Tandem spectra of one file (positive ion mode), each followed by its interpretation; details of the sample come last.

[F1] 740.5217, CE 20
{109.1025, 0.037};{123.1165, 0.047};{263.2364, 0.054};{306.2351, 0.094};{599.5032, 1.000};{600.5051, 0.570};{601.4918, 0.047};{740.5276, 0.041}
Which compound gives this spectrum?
phosphatidylethanolamine; PE 36:4; C41H74NO8P; [M+H]+. Elutes at 4.2 min.
Fragment ions: 123.1165 C9H15+; 263.2364 C18H31O+; 599.5032 C39H67O4+; 740.5276 C41H75NO8P+ (precursor)

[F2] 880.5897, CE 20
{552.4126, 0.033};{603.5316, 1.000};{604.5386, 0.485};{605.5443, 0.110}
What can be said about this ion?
phosphatidylinositol; PI 36:2; C45H83O13P; [M+NH4]+. Elutes at 4.2 min.
Fragment ions: 603.5316 C39H71O4+

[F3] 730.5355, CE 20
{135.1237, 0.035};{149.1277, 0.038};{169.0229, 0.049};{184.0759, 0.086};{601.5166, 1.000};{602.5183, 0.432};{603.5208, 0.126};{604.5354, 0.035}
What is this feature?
Ion formula C40H77NO8P+; adduct and structure open. Confidence 0.90. Elutes at 4.2 min.
Fragment ions: 184.0759 C12H10NO+; 601.5166 C39H69O4+

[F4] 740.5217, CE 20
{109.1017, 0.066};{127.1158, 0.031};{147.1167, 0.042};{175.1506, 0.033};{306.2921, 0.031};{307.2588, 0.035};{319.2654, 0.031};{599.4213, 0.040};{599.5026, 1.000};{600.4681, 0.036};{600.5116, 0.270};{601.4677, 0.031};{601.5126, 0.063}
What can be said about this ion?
Level 3: PE 36:4 | C41H74NO8P | [M+H]+. Elutes at 4.2 min.
Fragment ions: 109.1017 C8H13+; 147.1167 C11H15+; 599.5026 C39H67O4+; 600.5116 C35H71NO4P+

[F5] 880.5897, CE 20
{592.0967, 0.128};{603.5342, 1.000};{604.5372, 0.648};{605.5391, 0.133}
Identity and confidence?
Level 3: PI 36:2 | C45H83O13P | [M+NH4]+. Elutes at 4.2 min.
Fragment ions: 603.5342 C39H71O4+

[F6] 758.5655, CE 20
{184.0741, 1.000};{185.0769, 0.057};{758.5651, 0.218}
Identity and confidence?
[M+H]+ of PC 34:2, C42H80NO8P (rule-based lipid annotation). Elutes at 4.2 min.
Fragment ions: 184.0741 C5H15NO4P+; 758.5651 C42H81NO8P+ (precursor)

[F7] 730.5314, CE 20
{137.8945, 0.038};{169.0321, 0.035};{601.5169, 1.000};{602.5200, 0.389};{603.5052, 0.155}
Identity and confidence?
Ion formula C40H77NO8P+; adduct and structure open. Confidence 0.90. Elutes at 4.2 min.
Fragment ions: 601.5169 C39H69O4+

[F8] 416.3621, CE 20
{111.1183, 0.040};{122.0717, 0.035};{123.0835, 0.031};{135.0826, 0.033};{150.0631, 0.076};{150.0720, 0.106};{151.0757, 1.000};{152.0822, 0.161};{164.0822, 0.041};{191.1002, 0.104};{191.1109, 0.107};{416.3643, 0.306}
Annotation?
No annotation. Elutes at 4.2 min.

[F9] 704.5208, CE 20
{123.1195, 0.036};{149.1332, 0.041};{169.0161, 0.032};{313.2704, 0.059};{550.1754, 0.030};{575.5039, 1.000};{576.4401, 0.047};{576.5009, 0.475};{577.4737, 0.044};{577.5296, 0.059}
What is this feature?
Ion formula C38H75NO8P+; adduct and structure open. Class: Glycerophospholipids. Confidence 0.99. Elutes at 4.2 min.
Fragment ions: 149.1332 C11H17+; 575.5039 C37H67O4+; 576.4401 C31H63NO6P+; 576.5009 C36H66NO4+; 577.4737 C36H66O3P+

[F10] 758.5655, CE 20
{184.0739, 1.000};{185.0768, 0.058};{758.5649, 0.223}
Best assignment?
PC 34:2, C42H80NO8P, [M+H]+; phosphatidylcholine by its class-specific fragments. Sum composition; the individual chains are not resolved. Elutes at 4.3 min.
Fragment ions: 184.0739 C5H15NO4P+; 758.5649 C42H81NO8P+ (precursor)

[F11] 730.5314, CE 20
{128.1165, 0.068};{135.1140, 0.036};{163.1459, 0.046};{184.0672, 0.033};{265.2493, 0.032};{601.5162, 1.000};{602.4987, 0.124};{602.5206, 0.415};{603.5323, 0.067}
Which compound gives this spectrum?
Ion formula C40H77NO8P+; adduct and structure open. Confidence 0.90. Elutes at 4.3 min.
Fragment ions: 601.5162 C39H69O4+; 603.5323 C39H71O4+

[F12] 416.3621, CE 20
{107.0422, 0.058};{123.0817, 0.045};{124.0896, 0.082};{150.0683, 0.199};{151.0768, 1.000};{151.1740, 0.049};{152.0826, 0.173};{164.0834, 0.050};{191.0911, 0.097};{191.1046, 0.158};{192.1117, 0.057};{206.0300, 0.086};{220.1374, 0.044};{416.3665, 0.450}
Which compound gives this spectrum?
Unknown. Elutes at 4.3 min.

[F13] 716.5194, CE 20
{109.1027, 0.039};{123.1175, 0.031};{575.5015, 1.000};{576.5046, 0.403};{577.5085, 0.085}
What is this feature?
[M+H]+ of PE 34:2, C39H74NO8P (rule-based lipid annotation). Elutes at 4.3 min.
Fragment ions: 575.5015 C37H67O4+

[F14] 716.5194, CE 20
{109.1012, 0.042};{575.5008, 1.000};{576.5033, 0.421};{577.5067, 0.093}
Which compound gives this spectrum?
Level 3: PE 34:2 | C39H74NO8P | [M+H]+. Elutes at 4.3 min.
Fragment ions: 109.1012 C8H13+; 575.5008 C37H67O4+

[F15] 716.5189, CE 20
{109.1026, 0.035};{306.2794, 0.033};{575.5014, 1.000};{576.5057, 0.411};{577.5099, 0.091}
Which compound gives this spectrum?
[M+H]+ of PE 34:2, C39H74NO8P (rule-based lipid annotation). Elutes at 4.3 min.
Fragment ions: 575.5014 C37H67O4+

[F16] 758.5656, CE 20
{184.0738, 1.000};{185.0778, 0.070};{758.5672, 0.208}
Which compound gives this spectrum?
Likely formula C42H80NO8P ([M+H]+, ion C42H81NO8P+). Confidence 0.93. Elutes at 4.3 min.
Fragment ions: 184.0738 C5H15NO4P+; 758.5672 C42H81NO8P+ (precursor)

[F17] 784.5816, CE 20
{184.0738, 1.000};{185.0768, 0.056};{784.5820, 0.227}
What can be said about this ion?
Likely formula C44H82NO8P ([M+H]+, ion C44H83NO8P+). Class: Glycerophospholipids. Confidence 0.96. Elutes at 4.3 min.
Fragment ions: 184.0738 C5H15NO4P+; 784.5820 C44H83NO8P+ (precursor)

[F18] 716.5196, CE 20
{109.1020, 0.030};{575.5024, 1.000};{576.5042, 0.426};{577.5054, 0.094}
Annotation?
Level 3: PE 34:2 | C39H74NO8P | [M+H]+. Sum composition; the individual chains are not resolved. Elutes at 4.3 min.
Fragment ions: 575.5024 C37H67O4+

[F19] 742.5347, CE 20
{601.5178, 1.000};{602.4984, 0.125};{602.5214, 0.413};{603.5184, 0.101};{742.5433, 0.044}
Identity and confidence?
Level 3: PE 36:3 | C41H76NO8P | [M+H]+. Elutes at 4.4 min.
Fragment ions: 601.5178 C39H69O4+; 742.5433 C41H77NO8P+ (precursor)

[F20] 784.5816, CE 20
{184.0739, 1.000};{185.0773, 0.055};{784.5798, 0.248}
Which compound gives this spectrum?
Likely formula C44H82NO8P ([M+H]+, ion C44H83NO8P+). Class: Glycerophospholipids. Confidence 0.96. Elutes at 4.4 min.
Fragment ions: 184.0739 C5H15NO4P+; 784.5798 C44H83NO8P+ (precursor)

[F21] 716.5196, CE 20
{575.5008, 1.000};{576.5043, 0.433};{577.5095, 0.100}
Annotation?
phosphatidylethanolamine; PE 34:2; C39H74NO8P; [M+H]+. Elutes at 4.4 min.
Fragment ions: 575.5008 C37H67O4+

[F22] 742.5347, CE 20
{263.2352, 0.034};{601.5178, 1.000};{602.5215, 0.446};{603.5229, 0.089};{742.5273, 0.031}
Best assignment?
[M+H]+ of PE 36:3, C41H76NO8P (rule-based lipid annotation). Elutes at 4.4 min.
Fragment ions: 601.5178 C39H69O4+

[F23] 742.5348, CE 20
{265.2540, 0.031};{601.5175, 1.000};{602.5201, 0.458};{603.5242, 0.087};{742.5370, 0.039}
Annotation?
phosphatidylethanolamine; PE 36:3; C41H76NO8P; [M+H]+. Elutes at 4.4 min.
Fragment ions: 601.5175 C39H69O4+; 742.5370 C41H77NO8P+ (precursor)

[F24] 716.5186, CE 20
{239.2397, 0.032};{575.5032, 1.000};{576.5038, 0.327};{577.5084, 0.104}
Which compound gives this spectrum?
Fragments are those of a phosphatidylethanolamine. Mass fits PE 34:2, C39H74NO8P, as [M+H]+. Elutes at 4.4 min.
Fragment ions: 575.5032 C37H67O4+

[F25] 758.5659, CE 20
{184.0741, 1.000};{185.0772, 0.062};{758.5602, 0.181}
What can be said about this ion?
Likely formula C42H80NO8P ([M+H]+, ion C42H81NO8P+). Confidence 0.93. Elutes at 4.4 min.
Fragment ions: 184.0741 C5H15NO4P+

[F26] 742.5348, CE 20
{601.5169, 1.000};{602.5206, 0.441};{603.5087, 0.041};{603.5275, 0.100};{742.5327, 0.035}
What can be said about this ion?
Lipid: PE 36:3 (C41H76NO8P, [M+H]+). Elutes at 4.4 min.
Fragment ions: 601.5169 C39H69O4+; 603.5087 C35H72O5P+; 742.5327 C41H77NO8P+ (precursor)

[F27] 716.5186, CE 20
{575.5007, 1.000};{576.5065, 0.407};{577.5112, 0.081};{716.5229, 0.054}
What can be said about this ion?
PE 34:2, C39H74NO8P, [M+H]+; phosphatidylethanolamine by its class-specific fragments. Elutes at 4.4 min.
Fragment ions: 575.5007 C37H67O4+; 716.5229 C39H75NO8P+ (precursor)

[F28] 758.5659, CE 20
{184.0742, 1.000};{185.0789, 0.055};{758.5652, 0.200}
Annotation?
Likely formula C42H80NO8P ([M+H]+, ion C42H81NO8P+). Confidence 0.93. Elutes at 4.4 min.
Fragment ions: 184.0742 C5H15NO4P+; 758.5652 C42H81NO8P+ (precursor)

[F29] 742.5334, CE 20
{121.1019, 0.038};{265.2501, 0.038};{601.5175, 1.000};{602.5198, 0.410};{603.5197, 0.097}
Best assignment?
PE 36:3, C41H76NO8P, [M+H]+; phosphatidylethanolamine by its class-specific fragments. Elutes at 4.4 min.
Fragment ions: 601.5175 C39H69O4+

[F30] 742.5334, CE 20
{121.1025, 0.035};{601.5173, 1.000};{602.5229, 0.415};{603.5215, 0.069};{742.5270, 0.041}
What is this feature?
Lipid: PE 36:3 (C41H76NO8P, [M+H]+). Elutes at 4.4 min.
Fragment ions: 601.5173 C39H69O4+

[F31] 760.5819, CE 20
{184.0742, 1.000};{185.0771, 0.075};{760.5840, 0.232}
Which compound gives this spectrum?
PC 34:1, C42H82NO8P, [M+H]+; phosphatidylcholine by its class-specific fragments. Elutes at 4.4 min.
Fragment ions: 184.0742 C5H15NO4P+; 760.5840 C42H83NO8P+ (precursor)

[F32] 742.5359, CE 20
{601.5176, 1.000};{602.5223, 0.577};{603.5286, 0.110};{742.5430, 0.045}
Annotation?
Fragments are those of a phosphatidylethanolamine. Mass fits PE 36:3, C41H76NO8P, as [M+H]+. Sum composition; the individual chains are not resolved. Elutes at 4.4 min.
Fragment ions: 601.5176 C39H69O4+; 742.5430 C41H77NO8P+ (precursor)

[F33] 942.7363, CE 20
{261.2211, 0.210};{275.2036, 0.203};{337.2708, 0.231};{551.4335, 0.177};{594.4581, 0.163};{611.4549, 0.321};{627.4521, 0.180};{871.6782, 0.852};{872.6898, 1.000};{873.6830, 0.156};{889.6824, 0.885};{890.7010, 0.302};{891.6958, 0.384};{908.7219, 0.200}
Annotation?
Ion formula C57H100NO9+; adduct and structure open. Confidence 0.98. Elutes at 4.5 min.
Fragment ions: 261.2211 C18H29O+; 594.4581 C31H64NO9+; 627.4521 C38H61NO6+•; 871.6782 C57H91O6+ (H9NO3 lost); 872.6898 C57H92O6+•; 890.7010 C57H94O7+•; 891.6958 C56H93NO7+•

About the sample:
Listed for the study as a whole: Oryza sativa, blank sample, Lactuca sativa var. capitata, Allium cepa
Mass spectrometer: Waters Xevo G2 Q-Tof
Run details: biomaterial provider: National BioResource Project; organism: Glycine max; tissue: seed; cultivar: TK780
Project: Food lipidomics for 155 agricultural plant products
